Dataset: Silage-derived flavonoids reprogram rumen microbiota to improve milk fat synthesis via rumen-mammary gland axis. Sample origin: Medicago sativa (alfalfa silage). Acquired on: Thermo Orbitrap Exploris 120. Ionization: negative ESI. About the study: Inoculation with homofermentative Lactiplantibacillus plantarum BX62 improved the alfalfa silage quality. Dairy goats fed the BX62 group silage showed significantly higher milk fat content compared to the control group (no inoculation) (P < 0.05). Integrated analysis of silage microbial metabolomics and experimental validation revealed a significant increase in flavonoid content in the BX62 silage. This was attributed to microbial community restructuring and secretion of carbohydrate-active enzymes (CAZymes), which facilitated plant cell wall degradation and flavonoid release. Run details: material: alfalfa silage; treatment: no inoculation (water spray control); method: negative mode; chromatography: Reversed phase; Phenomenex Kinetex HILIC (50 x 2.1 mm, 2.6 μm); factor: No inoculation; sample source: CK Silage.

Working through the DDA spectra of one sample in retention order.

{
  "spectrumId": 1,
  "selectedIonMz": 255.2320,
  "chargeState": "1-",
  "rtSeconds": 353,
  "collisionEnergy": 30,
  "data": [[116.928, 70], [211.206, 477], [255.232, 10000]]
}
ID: Composition C16H31O2-; not identified further. May be an in-source fragment. Confidence 1.00.
Annotated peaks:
211.206: C14H27O-
255.232: C16H31O2- precursor

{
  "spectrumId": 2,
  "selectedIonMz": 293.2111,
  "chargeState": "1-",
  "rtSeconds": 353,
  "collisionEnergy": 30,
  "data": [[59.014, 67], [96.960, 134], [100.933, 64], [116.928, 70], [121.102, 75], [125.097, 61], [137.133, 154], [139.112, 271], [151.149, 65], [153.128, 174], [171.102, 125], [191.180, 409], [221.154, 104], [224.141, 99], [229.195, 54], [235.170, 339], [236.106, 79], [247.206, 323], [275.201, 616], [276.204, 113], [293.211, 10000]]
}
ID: Composition C18H29O3-; not identified further. Confidence 1.00.
Annotated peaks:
59.014: C2H3O2-
121.102: C9H13-
125.097: C8H13O-
137.133: C10H17-
139.112: C9H15O-
151.149: C11H19-
153.128: C10H17O-
171.102: C9H15O3-
191.180: C14H23-
221.154: C14H21O2-
224.141: C13H20O3-•
229.195: C17H25-
235.170: C15H23O2-
247.206: C17H27O-
275.201: C18H27O2-
293.211: C18H29O3- precursor

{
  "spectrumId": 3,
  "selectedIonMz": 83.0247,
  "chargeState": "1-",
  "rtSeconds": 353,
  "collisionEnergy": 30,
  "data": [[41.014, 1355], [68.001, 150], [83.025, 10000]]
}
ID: Likely formula C3H4N2O ([M-H]-, ion C3H3N2O-). Confidence 0.98.
Annotated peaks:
68.001: C2N2O-•
83.025: C3H3N2O- precursor
Chance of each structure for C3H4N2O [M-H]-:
N-cyanoacetamide, CC(=O)NC#N, p=43%
not listed, p=57%

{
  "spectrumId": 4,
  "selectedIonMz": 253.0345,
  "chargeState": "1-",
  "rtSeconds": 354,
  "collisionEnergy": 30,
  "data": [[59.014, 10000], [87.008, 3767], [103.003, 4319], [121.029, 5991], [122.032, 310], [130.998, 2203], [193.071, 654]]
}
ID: Composition C11H9O7-; not identified further. Confidence 1.00.
Annotated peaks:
59.014: C2H3O2-
87.008: C3H3O3-
103.003: C3H3O4-
121.029: C7H5O2-
130.998: C4H3O5-

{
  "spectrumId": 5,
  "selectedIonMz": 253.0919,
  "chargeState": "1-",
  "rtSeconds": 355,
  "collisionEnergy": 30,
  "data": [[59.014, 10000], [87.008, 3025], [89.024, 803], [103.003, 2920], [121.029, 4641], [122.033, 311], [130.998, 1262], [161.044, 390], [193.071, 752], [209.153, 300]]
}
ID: Composition C9H17O8-; not identified further. Confidence 0.99.
Annotated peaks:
59.014: C2H3O2-
87.008: C3H3O3-
89.024: C3H5O3-
103.003: C3H3O4-
121.029: C7H5O2-
130.998: C4H3O5-
193.071: C7H13O6-
Chance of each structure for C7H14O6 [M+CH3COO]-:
Quebrachitol, COC1C(O)C(O)C(O)C(O)C1O, p=10%
Methyl beta-galactoside, COC1OC(CO)C(O)C(O)C1O, p=4%
not listed, p=86%
